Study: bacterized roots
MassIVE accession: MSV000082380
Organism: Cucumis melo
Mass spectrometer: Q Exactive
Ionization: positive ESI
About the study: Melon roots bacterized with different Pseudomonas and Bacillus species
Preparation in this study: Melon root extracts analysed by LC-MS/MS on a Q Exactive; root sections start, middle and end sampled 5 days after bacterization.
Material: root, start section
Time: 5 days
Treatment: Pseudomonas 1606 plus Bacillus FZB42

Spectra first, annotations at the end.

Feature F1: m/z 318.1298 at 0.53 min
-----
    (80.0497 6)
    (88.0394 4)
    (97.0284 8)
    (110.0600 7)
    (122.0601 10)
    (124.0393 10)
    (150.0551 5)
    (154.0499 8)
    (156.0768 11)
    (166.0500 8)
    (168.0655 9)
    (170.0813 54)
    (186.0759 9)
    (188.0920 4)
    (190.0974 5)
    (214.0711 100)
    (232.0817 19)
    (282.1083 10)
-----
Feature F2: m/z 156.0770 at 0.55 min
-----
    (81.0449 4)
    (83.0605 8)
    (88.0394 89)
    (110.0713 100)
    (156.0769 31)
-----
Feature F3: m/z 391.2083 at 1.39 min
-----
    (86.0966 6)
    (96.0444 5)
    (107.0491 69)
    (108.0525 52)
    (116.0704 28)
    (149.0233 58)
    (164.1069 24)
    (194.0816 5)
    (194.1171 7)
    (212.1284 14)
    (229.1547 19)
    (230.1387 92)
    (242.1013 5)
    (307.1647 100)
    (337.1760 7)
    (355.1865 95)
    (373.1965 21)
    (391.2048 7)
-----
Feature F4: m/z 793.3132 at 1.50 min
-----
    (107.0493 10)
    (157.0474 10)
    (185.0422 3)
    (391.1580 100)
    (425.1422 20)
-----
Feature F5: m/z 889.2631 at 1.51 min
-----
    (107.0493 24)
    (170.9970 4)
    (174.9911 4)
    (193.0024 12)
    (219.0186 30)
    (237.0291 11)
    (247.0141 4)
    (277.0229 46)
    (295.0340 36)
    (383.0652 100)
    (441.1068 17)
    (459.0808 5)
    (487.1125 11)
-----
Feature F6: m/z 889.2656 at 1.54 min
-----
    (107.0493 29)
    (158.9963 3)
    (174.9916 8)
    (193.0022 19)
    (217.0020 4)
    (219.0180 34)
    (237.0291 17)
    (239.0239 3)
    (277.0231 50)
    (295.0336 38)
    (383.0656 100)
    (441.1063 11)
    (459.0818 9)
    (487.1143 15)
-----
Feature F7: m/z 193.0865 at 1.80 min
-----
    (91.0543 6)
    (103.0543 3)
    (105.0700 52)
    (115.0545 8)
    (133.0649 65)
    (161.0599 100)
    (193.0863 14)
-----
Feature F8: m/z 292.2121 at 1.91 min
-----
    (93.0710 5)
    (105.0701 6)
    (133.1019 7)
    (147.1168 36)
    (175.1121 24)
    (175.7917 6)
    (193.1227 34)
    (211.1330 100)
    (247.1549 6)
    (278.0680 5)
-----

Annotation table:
F1 (318.1298): Ion C12H20N3O7+, likely [M+H]+ of C12H19N3O7; structure open. Estimated probability 0.96.
Annotated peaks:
- 282.1083 C12H16N3O5+
- 232.0817 C9H14NO6+
- 214.0711 C9H12NO5+
- 190.0974 C10H12N3O+
- 188.0920 C8H14NO4+
- 186.0759 C8H12NO4+
- 170.0813 C8H12NO3+
- 168.0655 C8H10NO3+
- 166.0500 C8H8NO3+
- 156.0768 C6H10N3O2+
- 154.0499 C7H8NO3+
- 150.0551 C8H8NO2+
- 124.0393 C6H6NO2+
- 122.0601 C7H8NO+
- 110.0600 C6H8NO+
- 97.0284 C5H5O2+
- 88.0394 C3H6NO2+
- 80.0497 C5H6N+
F2 (156.0770): Ion formula C6H10N3O2+; adduct and structure open. Likely class: Carboxylic acids and derivatives.
Annotated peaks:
- 156.0769 C6H10N3O2+ (precursor)
- 110.0713 C5H8N3+
- 88.0394 C3H6NO2+
- 83.0605 C4H7N2+
F3 (391.2083): Ion C17H31N2O8+, likely [M+H]+ of C17H30N2O8; structure open. Likely class: Carboxylic acids and derivatives. Estimated probability 0.95.
Chance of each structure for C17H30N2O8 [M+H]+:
- CC(C)CC(NCC(=O)C(O)C(O)C(O)CO)C(=O)N1CCCC1C(=O)O (in silico): 15%
- something else: 85%
Annotated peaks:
- 391.2048 C17H31N2O8+ (precursor)
- 373.1965 C17H29N2O7+
- 355.1865 C17H27N2O6+
- 337.1760 C17H25N2O5+
- 307.1647 C16H23N2O4+
- 242.1013 C11H16NO5+
- 230.1387 C11H20NO4+
- 229.1547 C11H21N2O3+
- 212.1284 C11H18NO3+
- 194.1171 C11H16NO2+
- 194.0816 C10H12NO3+
- 164.1069 C10H14NO+
- 149.0233 C8H5O3+
- 116.0704 C5H10NO2+
- 107.0491 C7H7O+
- 96.0444 C5H6NO+
- 86.0966 C5H12N+
F4 (793.3132): No confident match or formula.
F5 (889.2631): Unassigned.
F6 (889.2656): Unassigned.
F7 (193.0865): Ion formula C11H13O3+; adduct and structure open. Likely class: Phenols.
Annotated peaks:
- 193.0863 C11H13O3+ (precursor)
- 161.0599 C10H9O2+
- 133.0649 C9H9O+
- 115.0545 C9H7+
- 105.0700 C8H9+
- 91.0543 C7H7+
F8 (292.2121): Ion formula probably C14H30NO5+. Estimated probability 0.62.
Annotated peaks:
- 247.1549 C12H23O5+
- 211.1330 C12H19O3+
- 193.1227 C12H17O2+
- 175.1121 C12H15O+
- 147.1168 C11H15+
- 133.1019 C10H13+
- 105.0701 C8H9+
